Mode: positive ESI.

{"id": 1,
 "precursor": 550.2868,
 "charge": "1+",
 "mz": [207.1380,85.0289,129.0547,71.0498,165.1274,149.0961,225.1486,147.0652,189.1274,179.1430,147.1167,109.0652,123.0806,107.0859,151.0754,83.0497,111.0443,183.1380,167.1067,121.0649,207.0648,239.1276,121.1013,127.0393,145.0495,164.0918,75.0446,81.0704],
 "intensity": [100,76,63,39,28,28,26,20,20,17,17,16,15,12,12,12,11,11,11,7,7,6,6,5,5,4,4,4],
 "ion": ["C13H19O2+","C4H5O2+","C6H9O3+","C4H7O+","C11H17O+","C10H13O+","C13H21O3+","C6H11O4+","C13H17O+","C12H19O+","C11H15+","C7H9O+","C8H11O+","C8H11+","C9H11O2+","C5H7O+","C6H7O2+","C11H19O2+","C10H15O2+","C8H9O+","C11H11O4+","C13H19O4+","C9H13+","C6H7O3+","C6H9O4+","C6H14NO4+","C3H7O2+","C6H9+"]}
Likely formula C25H40O12 ([M+NH4]+, ion C25H44NO12+). Retention time: 4.2 min.

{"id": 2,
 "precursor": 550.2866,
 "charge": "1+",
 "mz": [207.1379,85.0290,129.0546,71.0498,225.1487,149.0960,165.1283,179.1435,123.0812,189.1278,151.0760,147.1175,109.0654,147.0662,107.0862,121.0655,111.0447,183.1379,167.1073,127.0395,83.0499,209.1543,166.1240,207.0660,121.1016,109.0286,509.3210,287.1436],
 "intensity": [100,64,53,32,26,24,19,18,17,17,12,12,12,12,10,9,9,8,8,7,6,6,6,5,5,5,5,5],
 "ion": ["C13H19O2+","C4H5O2+","C6H9O3+","C4H7O+","C13H21O3+","C10H13O+","C11H17O+","C12H19O+","C8H11O+","C13H17O+","C9H11O2+","C11H15+","C7H9O+","C6H11O4+","C8H11+","C8H9O+","C6H7O2+","C11H19O2+","C10H15O2+","C6H7O3+","C5H7O+","C13H21O2+","","C11H11O4+","C9H13+","C6H5O2+","","C21H19O+"]}
Likely formula C25H40O12 ([M+NH4]+, ion C25H44NO12+). Retention time: 4.2 min.

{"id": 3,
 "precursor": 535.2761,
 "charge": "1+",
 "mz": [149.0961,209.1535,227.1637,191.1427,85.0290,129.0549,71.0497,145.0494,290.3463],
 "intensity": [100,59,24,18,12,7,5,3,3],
 "ion": ["C10H13O+","C13H21O2+","C13H23O3+","C13H19O+","C4H5O2+","C6H9O3+","C4H7O+","",""]}
Ion formula C25H43O12+; adduct and structure open. Likely class: Fatty Acyls. Retention time: 4.2 min.

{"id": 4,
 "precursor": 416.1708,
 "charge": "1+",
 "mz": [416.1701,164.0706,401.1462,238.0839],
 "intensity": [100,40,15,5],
 "ion": ["C22H26NO7+ precursor","C9H10NO2+","C21H23NO7+•","C12H14O5+•"]}
The ion is best explained as C22H26NO7+. Retention time: 4.3 min.

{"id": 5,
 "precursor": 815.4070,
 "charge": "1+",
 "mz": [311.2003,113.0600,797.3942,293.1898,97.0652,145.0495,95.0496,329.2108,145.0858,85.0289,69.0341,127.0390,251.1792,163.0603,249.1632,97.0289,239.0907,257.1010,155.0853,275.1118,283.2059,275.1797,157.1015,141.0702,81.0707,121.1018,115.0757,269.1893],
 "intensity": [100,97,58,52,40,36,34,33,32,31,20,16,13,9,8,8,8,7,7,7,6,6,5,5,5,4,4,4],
 "ion": ["C21H27O2+","C6H9O2+","C40H61O16+","C21H25O+","C6H9O+","C6H9O4+","C6H7O+","C21H29O3+","C7H13O3+","C4H5O2+","C4H5O+","C6H7O3+","C19H23+","C6H11O5+","C19H21+","C5H5O2+","C12H15O5+","C12H17O6+","C12H11+","C12H19O7+","C20H27O+","C21H23+","C12H13+","C11H9+","C6H9+","C9H13+","C6H11O2+","C19H25O+"]}
Likely formula C40H62O17 ([M+H]+, ion C40H63O17+). Likely class: Steroids and steroid derivatives. Retention time: 4.3 min.

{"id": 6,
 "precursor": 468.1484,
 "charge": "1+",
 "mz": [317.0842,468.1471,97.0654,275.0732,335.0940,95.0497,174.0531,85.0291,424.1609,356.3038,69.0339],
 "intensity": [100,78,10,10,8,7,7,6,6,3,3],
 "ion": ["C11H18NaO9+","C19H27NNaO11+ precursor","C6H9O+","C9H16NaO8+","C11H20NaO10+","C6H7O+","C8H9NNaO2+","C4H5O2+","","",""]}
Likely formula C19H27NO11 ([M+Na]+, ion C19H27NNaO11+). Retention time: 4.3 min.

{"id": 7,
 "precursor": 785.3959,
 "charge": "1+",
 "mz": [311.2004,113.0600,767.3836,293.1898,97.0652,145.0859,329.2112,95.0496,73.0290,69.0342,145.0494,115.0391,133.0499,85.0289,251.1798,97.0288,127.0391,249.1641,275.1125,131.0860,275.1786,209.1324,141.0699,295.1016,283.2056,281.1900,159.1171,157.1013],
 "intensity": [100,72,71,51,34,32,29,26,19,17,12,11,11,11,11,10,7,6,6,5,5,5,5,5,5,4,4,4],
 "ion": ["C21H27O2+","C6H9O2+","C39H59O15+","C21H25O+","C6H9O+","C7H13O3+","C21H29O3+","C6H7O+","C3H5O2+","C4H5O+","C6H9O4+","C5H7O3+","C5H9O4+","C4H5O2+","C19H23+","C5H5O2+","C6H7O3+","C19H21+","C12H19O7+","C10H11+","C21H23+","C16H17+","C11H9+","C11H19O9+","C20H27O+","C20H25O+","",""]}
Likely formula C39H60O16 ([M+H]+, ion C39H61O16+). Likely class: Steroids and steroid derivatives. Retention time: 4.3 min.

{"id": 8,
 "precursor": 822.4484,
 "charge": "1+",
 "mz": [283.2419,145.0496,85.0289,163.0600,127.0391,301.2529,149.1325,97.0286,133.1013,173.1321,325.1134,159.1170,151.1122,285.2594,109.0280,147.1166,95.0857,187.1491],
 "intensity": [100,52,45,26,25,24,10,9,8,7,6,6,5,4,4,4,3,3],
 "ion": ["C21H31+","C6H9O4+","C4H5O2+","C6H11O5+","C6H7O3+","C21H33O+","C11H17+","C5H5O2+","C10H13+","C13H17+","C12H21O10+","C12H15+","C10H15O+","","","","",""]}
Likely formula C39H64O17 ([M+NH4]+, ion C39H68NO17+). Likely class: Steroids and steroid derivatives. Retention time: 4.3 min.

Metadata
Organism or sample type: Stapelia gigantea
Instrument: Orbitrap Fusion
Study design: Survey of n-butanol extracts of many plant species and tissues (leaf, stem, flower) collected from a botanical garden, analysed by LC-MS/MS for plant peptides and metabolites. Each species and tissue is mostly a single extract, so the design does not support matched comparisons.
Material: leaf
Setting: botanical garden, adult live plants
Project: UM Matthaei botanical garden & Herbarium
Tags: Plant peptides
